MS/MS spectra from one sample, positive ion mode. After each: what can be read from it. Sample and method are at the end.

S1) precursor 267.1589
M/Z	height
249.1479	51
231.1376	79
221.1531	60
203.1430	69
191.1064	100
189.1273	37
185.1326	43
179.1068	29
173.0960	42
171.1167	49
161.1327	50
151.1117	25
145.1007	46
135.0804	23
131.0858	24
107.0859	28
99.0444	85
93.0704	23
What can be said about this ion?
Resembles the [M+H-H2O]+ spectrum of artemisinin (CC1CCC2C(C)C(=O)OC3OC4(C)CCC1C32OO4, m/z 265.1434); the precursor differs by +H2. Ion formula C15H23O4+. The link is tentative. Retention time: 6.9 min.

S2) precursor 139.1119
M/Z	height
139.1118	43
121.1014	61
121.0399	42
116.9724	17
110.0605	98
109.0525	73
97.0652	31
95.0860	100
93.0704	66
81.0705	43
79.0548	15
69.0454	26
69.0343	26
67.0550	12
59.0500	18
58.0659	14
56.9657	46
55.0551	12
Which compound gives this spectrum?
Likely formula C9H14O ([M+H]+, ion C9H15O+). Confidence 0.94. Retention time: 4.3 min.

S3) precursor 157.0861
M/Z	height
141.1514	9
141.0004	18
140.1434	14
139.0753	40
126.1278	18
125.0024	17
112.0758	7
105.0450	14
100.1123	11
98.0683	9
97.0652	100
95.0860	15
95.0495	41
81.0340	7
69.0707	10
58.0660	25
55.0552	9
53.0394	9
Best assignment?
Likely formula C8H12O3 ([M+H]+, ion C8H13O3+). Confidence 0.94. Retention time: 4.6 min.
Possible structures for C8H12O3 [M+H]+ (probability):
- 6-(2-oxopropyl)oxan-2-one, CC(=O)CC1CCCC(=O)O1, p=10%
- none of these, p=90%

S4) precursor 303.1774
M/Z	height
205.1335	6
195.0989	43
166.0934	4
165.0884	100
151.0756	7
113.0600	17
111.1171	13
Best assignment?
Composition C11H23N6O4+; not identified further. Confidence 0.90. Retention time: 4.5 min.

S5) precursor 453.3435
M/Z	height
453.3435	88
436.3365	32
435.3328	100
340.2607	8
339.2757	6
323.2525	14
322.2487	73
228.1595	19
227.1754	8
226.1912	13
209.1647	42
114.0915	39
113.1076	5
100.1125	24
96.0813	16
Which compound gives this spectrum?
Composition C24H45N4O4+; not identified further. Confidence 0.98. Retention time: 3.8 min.

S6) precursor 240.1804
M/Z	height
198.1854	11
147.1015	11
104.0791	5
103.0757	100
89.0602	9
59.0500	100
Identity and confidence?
Composition C10H26NO5+; not identified further. This ion alone may not settle the call. Confidence 0.98. Retention time: 3.3 min.

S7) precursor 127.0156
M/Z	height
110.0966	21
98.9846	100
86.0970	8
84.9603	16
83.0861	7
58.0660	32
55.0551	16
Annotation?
Composition C2H8O4P+; not identified further. Possibly formed in the source. Confidence 0.98. Retention time: 5.7 min.

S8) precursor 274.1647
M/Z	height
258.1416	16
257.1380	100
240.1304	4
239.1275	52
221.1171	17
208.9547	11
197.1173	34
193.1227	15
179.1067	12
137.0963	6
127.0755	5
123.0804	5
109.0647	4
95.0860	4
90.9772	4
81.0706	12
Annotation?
Composition C13H24NO5+; not identified further. Confidence 1.00. Retention time: 5.5 min.

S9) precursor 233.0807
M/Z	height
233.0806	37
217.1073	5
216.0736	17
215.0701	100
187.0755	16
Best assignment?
Likely formula C13H12O4 ([M+H]+, ion C13H13O4+). Confidence 0.97. Retention time: 6.2 min.

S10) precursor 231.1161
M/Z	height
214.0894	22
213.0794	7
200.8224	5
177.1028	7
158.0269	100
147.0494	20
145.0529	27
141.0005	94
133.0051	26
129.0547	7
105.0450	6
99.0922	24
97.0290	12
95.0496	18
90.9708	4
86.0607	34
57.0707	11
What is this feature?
Likely formula C10H15NO2S ([M+NH4]+, ion C10H19N2O2S+). Confidence 0.94. Retention time: 4.5 min.

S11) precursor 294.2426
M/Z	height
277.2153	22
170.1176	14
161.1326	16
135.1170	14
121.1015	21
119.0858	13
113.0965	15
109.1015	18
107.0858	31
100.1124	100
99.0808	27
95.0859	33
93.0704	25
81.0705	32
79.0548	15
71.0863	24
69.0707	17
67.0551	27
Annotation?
Composition C18H32NO2+; not identified further. Confidence 1.00. Retention time: 7.2 min.

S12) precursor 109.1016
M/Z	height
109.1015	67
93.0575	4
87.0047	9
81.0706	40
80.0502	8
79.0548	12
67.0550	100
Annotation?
Composition C8H13+; not identified further. Confidence 1.00. Retention time: 4.1 min.

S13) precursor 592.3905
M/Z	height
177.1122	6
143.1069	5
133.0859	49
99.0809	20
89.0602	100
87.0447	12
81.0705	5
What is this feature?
Likely formula C26H54O13 ([M+NH4]+, ion C26H58NO13+). Confidence 0.96. Retention time: 5.5 min.

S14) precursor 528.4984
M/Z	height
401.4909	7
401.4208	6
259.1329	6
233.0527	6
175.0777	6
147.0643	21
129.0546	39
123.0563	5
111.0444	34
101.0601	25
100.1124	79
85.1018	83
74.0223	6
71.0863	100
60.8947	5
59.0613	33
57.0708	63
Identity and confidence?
Composition C32H66NO4+; not identified further. Confidence 0.95. Retention time: 6.6 min.

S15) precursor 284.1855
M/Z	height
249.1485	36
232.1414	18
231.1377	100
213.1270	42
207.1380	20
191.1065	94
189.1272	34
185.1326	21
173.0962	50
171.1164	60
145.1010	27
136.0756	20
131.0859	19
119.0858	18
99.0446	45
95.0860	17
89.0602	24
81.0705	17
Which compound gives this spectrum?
Likely formula C15H22O4 ([M+NH4]+, ion C15H26NO4+). Confidence 0.98. Retention time: 6.4 min.

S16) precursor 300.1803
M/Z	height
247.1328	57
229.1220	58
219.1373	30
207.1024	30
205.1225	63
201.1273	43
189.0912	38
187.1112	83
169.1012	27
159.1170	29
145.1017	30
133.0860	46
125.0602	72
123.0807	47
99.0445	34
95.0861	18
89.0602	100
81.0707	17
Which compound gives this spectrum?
Likely formula C15H22O5 ([M+NH4]+, ion C15H26NO5+). Confidence 0.99. Retention time: 3.8 min.

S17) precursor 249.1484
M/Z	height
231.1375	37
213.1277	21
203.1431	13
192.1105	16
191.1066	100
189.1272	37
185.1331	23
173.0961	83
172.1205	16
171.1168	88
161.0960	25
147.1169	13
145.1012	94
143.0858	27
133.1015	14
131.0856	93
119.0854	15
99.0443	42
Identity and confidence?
Composition C15H21O3+; not identified further. This ion alone may not settle the call. Confidence 0.98. May be an in-source fragment of S15. Retention time: 6.4 min.

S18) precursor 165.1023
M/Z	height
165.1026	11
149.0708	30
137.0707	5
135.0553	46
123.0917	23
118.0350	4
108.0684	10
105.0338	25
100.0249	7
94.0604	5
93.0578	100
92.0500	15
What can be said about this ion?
Likely formula C9H12N2O ([M+H]+, ion C9H13N2O+). Confidence 0.94. Retention time: 3.4 min.

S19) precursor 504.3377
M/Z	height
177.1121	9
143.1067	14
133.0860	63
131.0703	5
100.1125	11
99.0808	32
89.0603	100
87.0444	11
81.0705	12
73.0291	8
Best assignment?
Likely formula C22H46O11 ([M+NH4]+, ion C22H50NO11+). Confidence 0.96. Retention time: 5.0 min.

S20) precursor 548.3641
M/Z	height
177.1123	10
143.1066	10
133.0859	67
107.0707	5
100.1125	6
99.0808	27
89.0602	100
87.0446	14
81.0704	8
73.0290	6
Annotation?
Likely formula C24H50O12 ([M+NH4]+, ion C24H54NO12+). Likely class: Organooxygen compounds. Confidence 0.97. Retention time: 5.3 min.

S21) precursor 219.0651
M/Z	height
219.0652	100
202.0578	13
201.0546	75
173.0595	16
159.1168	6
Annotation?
Likely formula C12H10O4 ([M+H]+, ion C12H11O4+). Confidence 0.99. Retention time: 5.0 min.
Possible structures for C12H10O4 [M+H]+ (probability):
- Piperic Acid, O=C(O)C=CC=Cc1ccc2c(c1)OCO2, p=6%
- Ribisin F, O=C1CC(O)C(O)c2oc3ccccc3c21, p=5%
- CC(=O)c1c(O)ccc2c(C)cc(=O)oc12, p=4%
- none of these, p=85%

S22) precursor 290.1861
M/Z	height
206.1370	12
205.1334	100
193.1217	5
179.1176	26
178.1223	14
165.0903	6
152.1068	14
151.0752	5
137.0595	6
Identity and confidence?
Tentative composition C16H24N3O2+. Confidence 0.70. Retention time: 3.9 min.

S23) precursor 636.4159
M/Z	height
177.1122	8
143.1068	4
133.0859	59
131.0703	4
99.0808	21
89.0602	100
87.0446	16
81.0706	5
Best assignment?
Likely formula C28H58O14 ([M+NH4]+, ion C28H62NO14+). Confidence 0.98. Retention time: 5.8 min.

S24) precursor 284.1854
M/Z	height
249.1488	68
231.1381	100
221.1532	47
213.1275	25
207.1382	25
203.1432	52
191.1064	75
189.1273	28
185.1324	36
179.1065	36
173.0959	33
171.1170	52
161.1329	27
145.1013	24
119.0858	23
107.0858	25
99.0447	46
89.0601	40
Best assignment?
Composition C15H26NO4+; not identified further. Confidence 1.00. Retention time: 6.9 min.

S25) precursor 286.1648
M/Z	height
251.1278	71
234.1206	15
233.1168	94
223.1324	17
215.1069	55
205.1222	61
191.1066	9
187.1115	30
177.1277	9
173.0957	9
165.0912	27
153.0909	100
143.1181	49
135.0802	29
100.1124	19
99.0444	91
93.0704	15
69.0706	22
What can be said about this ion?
Likely formula C14H20O5 ([M+NH4]+, ion C14H24NO5+). Confidence 0.93. Retention time: 4.0 min.

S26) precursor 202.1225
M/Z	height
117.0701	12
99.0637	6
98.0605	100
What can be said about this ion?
Composition C13H16NO+; not identified further. Confidence 0.99. Retention time: 5.3 min.
Possible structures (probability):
- 1-[(E)-3-phenylprop-2-enyl]pyrrolidin-2-one, O=C1CCCN1CC=Cc1ccccc1 as [M+H]+, p=36%
- 1-(3-hydroxy-3-phenylpropyl)pyrrolidin-2-one, O=C1CCCN1CCC(O)c1ccccc1 as [M+H-H2O]+, p=7%
- none of these, p=57%

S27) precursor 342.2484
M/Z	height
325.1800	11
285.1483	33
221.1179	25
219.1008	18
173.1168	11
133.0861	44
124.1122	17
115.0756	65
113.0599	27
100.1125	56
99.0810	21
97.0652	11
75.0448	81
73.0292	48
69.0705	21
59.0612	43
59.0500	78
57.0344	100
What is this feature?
Composition C15H36NO7+; not identified further. Confidence 0.98. Retention time: 4.0 min.

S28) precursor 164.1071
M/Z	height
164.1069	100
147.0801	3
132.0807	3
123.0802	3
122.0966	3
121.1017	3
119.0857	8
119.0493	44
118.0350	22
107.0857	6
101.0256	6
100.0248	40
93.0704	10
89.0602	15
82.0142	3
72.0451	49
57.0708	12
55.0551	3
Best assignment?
Likely formula C10H13NO ([M+H]+, ion C10H14NO+). Confidence 0.93. Retention time: 6.5 min.

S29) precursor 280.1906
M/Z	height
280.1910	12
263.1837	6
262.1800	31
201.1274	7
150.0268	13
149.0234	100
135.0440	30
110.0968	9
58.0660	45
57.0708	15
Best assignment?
Composition C16H26NO3+; not identified further. Confidence 1.00. Retention time: 4.0 min.
Possible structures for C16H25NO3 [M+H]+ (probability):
- Tramadol N-Oxide, COc1cccc(C2(O)CCCCC2C[N+](C)(C)[O-])c1, p=16%
- none of these, p=84%

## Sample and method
Species named by the depositors: Water
Study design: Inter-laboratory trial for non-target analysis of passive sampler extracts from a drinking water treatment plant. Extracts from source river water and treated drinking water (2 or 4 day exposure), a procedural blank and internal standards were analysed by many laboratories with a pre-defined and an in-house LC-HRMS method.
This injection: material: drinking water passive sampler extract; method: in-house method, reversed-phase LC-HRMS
